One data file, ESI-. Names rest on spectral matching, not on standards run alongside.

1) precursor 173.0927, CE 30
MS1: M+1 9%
mz=73.0406; rel_int=83; ann=C2H5N2O- | mz=80.9649; rel_int=7 | mz=100.0765; rel_int=15; ann=C5H10NO- (C2H3NO2 lost) | mz=111.0813; rel_int=13 | mz=116.0715; rel_int=468; ann=C5H10NO2- from *NC(C(=O)O)C(C)C | mz=127.0875; rel_int=9; ann=C6H11N2O- (CH2O2 lost) | mz=128.8783; rel_int=21 | mz=128.9637; rel_int=31 | mz=129.1031; rel_int=564; ann=C6H13N2O- (CO2 lost) | mz=130.0506; rel_int=14 | mz=131.0827; rel_int=21 | mz=154.9479; rel_int=10 | mz=166.8123; rel_int=6 | mz=173.0930; rel_int=999; ann=precursor
Interpretation: Putatively Gly-Val (C7H14N2O3, [M-H]-): CC(C)C(NC(=O)CN)C(=O)O. Observed at 1.1 min.

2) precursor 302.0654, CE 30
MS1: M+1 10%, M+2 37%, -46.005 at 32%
mz=116.0349; rel_int=12 | mz=128.0353; rel_int=11 | mz=128.0717; rel_int=13 | mz=130.9798; rel_int=17 | mz=150.0417; rel_int=114; ann=C5H4N5O- | mz=162.9695; rel_int=72 | mz=172.9527; rel_int=17 | mz=184.0062; rel_int=20 | mz=239.9974; rel_int=12 | mz=256.0276; rel_int=11 | mz=258.0424; rel_int=138 | mz=266.0887; rel_int=999; ann=C10H12N5O4- (HCl lost) | mz=267.0915; rel_int=12 | mz=276.0532; rel_int=102
Interpretation: The ion is C10H13ClN5O4-. Class: Purine nucleosides. Observed at 1.1 min.

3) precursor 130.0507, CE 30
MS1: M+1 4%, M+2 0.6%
mz=88.0402; rel_int=999; ann=C3H6NO2- (C2H2O lost) | mz=89.0436; rel_int=11 | mz=130.0507; rel_int=328; ann=precursor
Interpretation: The ion is C5H8NO3-. Class: Carboxylic acids and derivatives. Possibly formed in the source. Observed at 1.1 min.

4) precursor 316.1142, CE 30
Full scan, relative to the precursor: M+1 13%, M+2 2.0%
mz=88.0402; rel_int=182; ann=C3H6NO2- | mz=110.0244; rel_int=63; ann=C5H4NO2- | mz=112.9371; rel_int=98 | mz=114.0198; rel_int=69; ann=C4H4NO3- | mz=116.0350; rel_int=227; ann=C4H6NO3- | mz=127.0510; rel_int=667; ann=C5H7N2O2- | mz=128.0350; rel_int=717; ann=C5H6NO3- | mz=130.0506; rel_int=584; ann=C5H8NO3- | mz=141.0666; rel_int=104; ann=C6H9N2O2- | mz=145.0616; rel_int=175; ann=C5H9N2O3- | mz=158.0455; rel_int=195; ann=C6H8NO4- | mz=167.0460; rel_int=328; ann=C7H7N2O3- | mz=183.0773; rel_int=128; ann=C8H11N2O3- | mz=185.0563; rel_int=356; ann=C7H9N2O4- | mz=190.0173; rel_int=58 | mz=194.0926; rel_int=203; ann=C9H12N3O2- | mz=197.0930; rel_int=55; ann=C9H13N2O3- | mz=202.0352; rel_int=153; ann=C7H8NO6- | mz=212.1037; rel_int=87; ann=C9H14N3O3- | mz=215.9968; rel_int=86 | mz=227.0670; rel_int=125; ann=C9H11N2O5- (C3H7NO2 lost) | mz=234.0075; rel_int=127 | mz=236.0229; rel_int=421 | mz=238.0827; rel_int=211; ann=C10H12N3O4- (C2H6O3 lost) | mz=254.1141; rel_int=114; ann=C11H16N3O4- (CH2O3 lost) | mz=256.0932; rel_int=999; ann=C10H14N3O5- (C2H4O2 lost) | mz=298.1037; rel_int=505; ann=C12H16N3O6- (H2O lost) | mz=316.1137; rel_int=541; ann=precursor
Interpretation: The ion is C12H18N3O7-. Class: Carboxylic acids and derivatives. Observed at 1.1 min.

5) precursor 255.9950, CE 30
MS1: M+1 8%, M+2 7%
mz=59.0140; rel_int=14 | mz=71.0567; rel_int=15 | mz=80.9648; rel_int=79; ann=HO3S- | mz=98.0248; rel_int=40; ann=C4H4NO2- | mz=98.0612; rel_int=29 | mz=112.9374; rel_int=56; ann=HO3S2- | mz=116.0353; rel_int=26 | mz=119.0348; rel_int=21 | mz=130.0329; rel_int=156; ann=C5H8NOS- | mz=130.0510; rel_int=23 | mz=155.1299; rel_int=16 | mz=155.9791; rel_int=999; ann=C2H6NO3S2- | mz=174.0233; rel_int=27 | mz=176.0383; rel_int=384; ann=C6H10NO3S- (SO3 lost) | mz=192.0332; rel_int=123; ann=C6H10NO4S- (O2S lost) | mz=212.0054; rel_int=42; ann=C5H10NO4S2- (CO2 lost) | mz=219.9824; rel_int=107 | mz=255.9944; rel_int=242; ann=precursor
Interpretation: Ion C6H10NO6S2-, likely [M-H]- of C6H11NO6S2; structure open. Observed at 1.1 min.

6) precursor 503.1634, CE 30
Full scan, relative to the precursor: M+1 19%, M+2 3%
mz=135.0310; rel_int=84; ann=C5H3N4O- | mz=251.0779; rel_int=999; ann=C10H11N4O4- | mz=252.0791; rel_int=16
Interpretation: The ion is C20H23N8O8-. Observed at 1.1 min.

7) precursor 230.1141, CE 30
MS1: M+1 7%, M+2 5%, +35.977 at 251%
mz=73.0406; rel_int=34; ann=C2H5N2O- | mz=74.0244; rel_int=13 | mz=79.9572; rel_int=11 | mz=82.0298; rel_int=16 | mz=87.0562; rel_int=238; ann=C3H7N2O- | mz=102.9485; rel_int=27 | mz=113.0354; rel_int=221; ann=C4H5N2O2- | mz=116.0714; rel_int=781; ann=C5H10NO2- | mz=129.1030; rel_int=519; ann=C6H13N2O- | mz=130.0618; rel_int=10 | mz=168.0648; rel_int=10 | mz=168.1150; rel_int=9 | mz=169.0976; rel_int=13 | mz=173.0929; rel_int=36; ann=C7H13N2O3- (C2H3NO lost) | mz=185.0136; rel_int=19 | mz=186.0218; rel_int=171 | mz=186.1243; rel_int=718; ann=C8H16N3O2- (CO2 lost) | mz=186.1465; rel_int=14 | mz=187.1081; rel_int=19 | mz=204.0322; rel_int=21 | mz=212.1034; rel_int=15 | mz=213.0889; rel_int=13 | mz=230.1140; rel_int=999; ann=precursor
Interpretation: The ion is C9H16N3O4-. Class: Carboxylic acids and derivatives. Observed at 1.1 min.

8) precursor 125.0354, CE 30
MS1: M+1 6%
mz=41.9985; rel_int=497; ann=CNO- (C4H5NO lost) | mz=96.9599; rel_int=18 | mz=125.0353; rel_int=999; ann=precursor
Interpretation: Ion C5H5N2O2-, likely [M-H]- of C5H6N2O2; structure open. Observed at 1.1 min.
Candidates for C5H6N2O2 [M-H]-, with the chance of each: Thymine, Cc1cnc(O)nc1O 0.30 | 6-methyl-1H-pyrimidine-2,4-dione, Cc1cc(=O)[nH]c(=O)[nH]1 0.12 | 4-ethenyl-5-hydroxy-1,3-dihydroimidazol-2-one, C=Cc1[nH]c(=O)[nH]c1O 0.07 | something else 0.51

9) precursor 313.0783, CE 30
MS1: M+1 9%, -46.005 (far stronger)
mz=61.9881; rel_int=87 | mz=151.0259; rel_int=64; ann=C5H3N4O2- | mz=151.9168; rel_int=51 | mz=196.8152; rel_int=56 | mz=267.0727; rel_int=999; ann=C10H11N4O5- (CH2O2 lost)
Interpretation: The ion is C11H13N4O7-. Observed at 1.1 min.

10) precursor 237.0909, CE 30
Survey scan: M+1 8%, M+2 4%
mz=80.9651; rel_int=11; ann=HO3S- | mz=106.9806; rel_int=6; ann=C2H3O3S- | mz=237.0907; rel_int=999; ann=precursor
Interpretation: Ion C8H17N2O4S-, likely [M-H]- of C8H18N2O4S; structure open. Observed at 1.2 min.

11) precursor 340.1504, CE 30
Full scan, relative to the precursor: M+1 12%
mz=80.9669; rel_int=42 | mz=114.0558; rel_int=999; ann=C5H8NO2- | mz=181.0981; rel_int=500; ann=C9H13N2O2- | mz=186.8539; rel_int=65 | mz=225.0877; rel_int=902; ann=C10H13N2O4- | mz=263.2176; rel_int=53 | mz=296.1612; rel_int=59; ann=C14H22N3O4- (CO2 lost) | mz=340.1483; rel_int=87; ann=precursor
Interpretation: The ion is C15H22N3O6-. Observed at 1.3 min.

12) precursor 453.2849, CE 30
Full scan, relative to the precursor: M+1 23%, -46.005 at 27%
mz=50.0221; rel_int=29 | mz=96.9599; rel_int=37 | mz=357.8283; rel_int=30 | mz=391.0184; rel_int=30 | mz=407.2789; rel_int=999; ann=C24H39O5- (CH2O2 lost) | mz=407.3463; rel_int=30 | mz=408.2839; rel_int=43
Interpretation: The ion is C25H41O7-. Class: Steroids and steroid derivatives. Observed at 1.4 min.

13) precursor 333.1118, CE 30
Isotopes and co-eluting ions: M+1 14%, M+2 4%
mz=61.9881; rel_int=10 | mz=74.0246; rel_int=245; ann=C2H4NO2- | mz=93.0708; rel_int=12 | mz=104.9101; rel_int=61 | mz=105.9104; rel_int=15 | mz=106.9058; rel_int=11 | mz=120.0123; rel_int=23 | mz=122.9207; rel_int=17 | mz=141.0375; rel_int=11 | mz=150.0921; rel_int=42; ann=C9H12NO- | mz=194.0818; rel_int=334; ann=C10H12NO3- | mz=198.9928; rel_int=12 | mz=212.0924; rel_int=339; ann=C10H14NO4- | mz=214.1088; rel_int=12 | mz=216.0695; rel_int=36 | mz=228.0695; rel_int=616; ann=C10H14NO3S- | mz=229.0731; rel_int=10 | mz=245.9747; rel_int=20 | mz=246.0800; rel_int=999; ann=C10H16NO4S- (C3H5NO2 lost) | mz=247.0826; rel_int=14 | mz=259.9550; rel_int=24 | mz=275.1500; rel_int=14 | mz=303.1014; rel_int=15 | mz=333.1116; rel_int=546; ann=precursor
Interpretation: Ion C13H21N2O6S-, likely [M-H]- of C13H22N2O6S; structure open. Observed at 1.8 min.

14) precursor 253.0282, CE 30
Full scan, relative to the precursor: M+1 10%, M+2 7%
mz=79.9577; rel_int=41 | mz=80.9650; rel_int=999; ann=HO3S- | mz=121.9916; rel_int=37 | mz=161.9045; rel_int=52 | mz=162.9128; rel_int=107 | mz=171.0560; rel_int=223; ann=C10H7N2O- (H2O3S lost) | mz=217.1194; rel_int=77 | mz=223.9659; rel_int=31 | mz=253.0277; rel_int=691; ann=precursor
Interpretation: The ion is C10H9N2O4S-. Observed at 1.8 min.

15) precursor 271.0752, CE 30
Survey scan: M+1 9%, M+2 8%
mz=79.9571; rel_int=10 | mz=124.0072; rel_int=11; ann=C2H6NO3S- | mz=180.0206; rel_int=61 | mz=211.7559; rel_int=8 | mz=271.0751; rel_int=999; ann=precursor
Interpretation: Ion C11H15N2O4S-, likely [M-H]- of C11H16N2O4S; structure open. Class: Carboxylic acids and derivatives. Observed at 1.9 min.
Candidates for C11H16N2O4S [M-H]-, with the chance of each: NC(Cc1ccccc1)C(=O)NCCS(=O)(=O)O (in silico) 0.23 | something else 0.77

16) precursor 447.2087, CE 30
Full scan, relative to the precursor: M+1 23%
mz=66.0362; rel_int=40 | mz=113.0351; rel_int=65; ann=C4H5N2O2- | mz=130.0870; rel_int=999; ann=C6H12NO2- | mz=183.1139; rel_int=65; ann=C9H15N2O2- | mz=196.0727; rel_int=97; ann=C8H10N3O3- | mz=227.1046; rel_int=87 | mz=268.7114; rel_int=43 | mz=327.1657; rel_int=373 | mz=438.3929; rel_int=37 | mz=447.2076; rel_int=48; ann=precursor
Interpretation: Ion C18H31N4O9-, likely [M-H]- of C18H32N4O9; structure open. Observed at 2.1 min.
Candidates for C18H32N4O9 [M-H]-, with the chance of each: CC(=O)NC1C(NC(=O)CC(N)C(=O)NC(CC(C)C)C(=O)O)OC(CO)C(O)C1O (in silico) 0.09 | CCC(C)C(NC(=O)C(N)CC(=O)NC1OC(CO)C(O)C(O)C1NC(C)=O)C(=O)O (in silico) 0.04 | something else 0.87

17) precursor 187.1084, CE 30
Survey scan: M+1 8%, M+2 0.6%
mz=61.9882; rel_int=41 | mz=73.0406; rel_int=146; ann=C2H5N2O- | mz=114.0920; rel_int=17 | mz=125.0966; rel_int=21 | mz=130.0871; rel_int=405; ann=C6H12NO2- (C2H3NO lost) | mz=141.8678; rel_int=494 | mz=143.1187; rel_int=519; ann=C7H15N2O- (CO2 lost) | mz=159.8789; rel_int=30 | mz=159.8930; rel_int=6 | mz=168.8860; rel_int=5 | mz=187.1085; rel_int=999; ann=precursor
Interpretation: Ion C8H15N2O3-, likely [M-H]- of C8H16N2O3; structure open. Class: Carboxylic acids and derivatives. Observed at 2.2 min.
Candidates for C8H16N2O3 [M-H]-, with the chance of each: Gly-Leu, CC(C)CC(NC(=O)CN)C(=O)O 0.30 | Gly-Ile, CCC(C)C(NC(=O)CN)C(=O)O 0.09 | something else 0.61

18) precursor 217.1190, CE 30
mz=61.9884; rel_int=37 | mz=71.0139; rel_int=143; ann=C3H3O2- | mz=80.9653; rel_int=70 | mz=88.0402; rel_int=999; ann=C3H6NO2- | mz=124.8906; rel_int=236 | mz=127.8699; rel_int=558 | mz=130.0873; rel_int=155; ann=C6H12NO2- (C3H5NO2 lost) | mz=143.1179; rel_int=37 | mz=146.0818; rel_int=542; ann=C6H12NO3- (C3H5NO lost) | mz=170.8839; rel_int=481 | mz=182.9641; rel_int=38 | mz=187.1085; rel_int=566; ann=C8H15N2O3- (CH2O lost) | mz=188.8938; rel_int=279 | mz=217.1197; rel_int=236; ann=precursor
Interpretation: Ion C9H17N2O4-, likely [M-H]- of C9H18N2O4; structure open. Observed at 2.2 min.

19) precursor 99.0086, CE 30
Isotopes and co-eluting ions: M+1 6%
mz=55.0187; rel_int=571; ann=C3H3O- (CO2 lost) | mz=71.0137; rel_int=212; ann=C3H3O2- (CO lost) | mz=72.9930; rel_int=381; ann=C2HO3- (C2H2 lost) | mz=99.0087; rel_int=999; ann=precursor
Interpretation: The ion is C4H3O3-. Possibly formed in the source. Observed at 2.4 min.

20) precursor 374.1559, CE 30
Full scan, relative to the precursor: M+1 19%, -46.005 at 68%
mz=116.0720; rel_int=143; ann=C5H10NO2- | mz=128.0350; rel_int=999; ann=C5H6NO3- | mz=227.1039; rel_int=235; ann=C10H15N2O4- | mz=239.0680; rel_int=82 | mz=245.1134; rel_int=267; ann=C10H17N2O5- | mz=265.9154; rel_int=48 | mz=374.1569; rel_int=126; ann=precursor
Interpretation: The ion is C15H24N3O8-. Class: Carboxylic acids and derivatives. Observed at 2.5 min.

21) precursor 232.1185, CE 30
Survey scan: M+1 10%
mz=72.0453; rel_int=40; ann=C3H6NO- | mz=74.0246; rel_int=918; ann=C2H4NO2- | mz=115.0761; rel_int=12 | mz=116.0350; rel_int=999; ann=C4H6NO3- | mz=129.9366; rel_int=15 | mz=141.9358; rel_int=35 | mz=142.9436; rel_int=12 | mz=143.9149; rel_int=31 | mz=143.9519; rel_int=24 | mz=144.9590; rel_int=29 | mz=157.9311; rel_int=24 | mz=175.9413; rel_int=61 | mz=185.8749; rel_int=11 | mz=186.9335; rel_int=40 | mz=187.1078; rel_int=12 | mz=187.9406; rel_int=20 | mz=188.1121; rel_int=22 | mz=214.1082; rel_int=41; ann=C10H16NO4- (H2O lost) | mz=232.1182; rel_int=239; ann=precursor
Interpretation: Ion C10H18NO5-, likely [M-H]- of C10H19NO5; structure open. Observed at 2.6 min.
Candidates for C10H19NO5 [M-H]-, with the chance of each: O=C(O)CNC(=O)CC(O)CCCCCO (in silico) 0.05 | CC(O)CCCC(O)CC(=O)NCC(=O)O (in silico) 0.04 | CCCCC(O)C(O)CC(=O)NCC(=O)O (in silico) 0.03 | something else 0.88

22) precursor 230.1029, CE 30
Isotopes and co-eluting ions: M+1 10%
mz=74.0245; rel_int=999; ann=C2H4NO2- | mz=80.9651; rel_int=265 | mz=116.0351; rel_int=505; ann=C4H6NO3- | mz=139.8996; rel_int=77 | mz=148.0407; rel_int=95; ann=C8H6NO2- (C2H10O3 lost) | mz=185.8834; rel_int=109 | mz=187.1087; rel_int=174 | mz=230.1035; rel_int=305; ann=precursor
Interpretation: Ion C10H16NO5-, likely [M-H]- of C10H17NO5; structure open. Observed at 2.6 min.

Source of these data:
Source: Mus musculus
MS platform: Thermo Orbitrap Exploris 120
Time: 8 weeks
Material: ileal contents
Treatment: sodium fluoride (gavage)
Extract: 80% methanol-water
Dose: 12 mg/kg
Strain: C57BL/6J
Project: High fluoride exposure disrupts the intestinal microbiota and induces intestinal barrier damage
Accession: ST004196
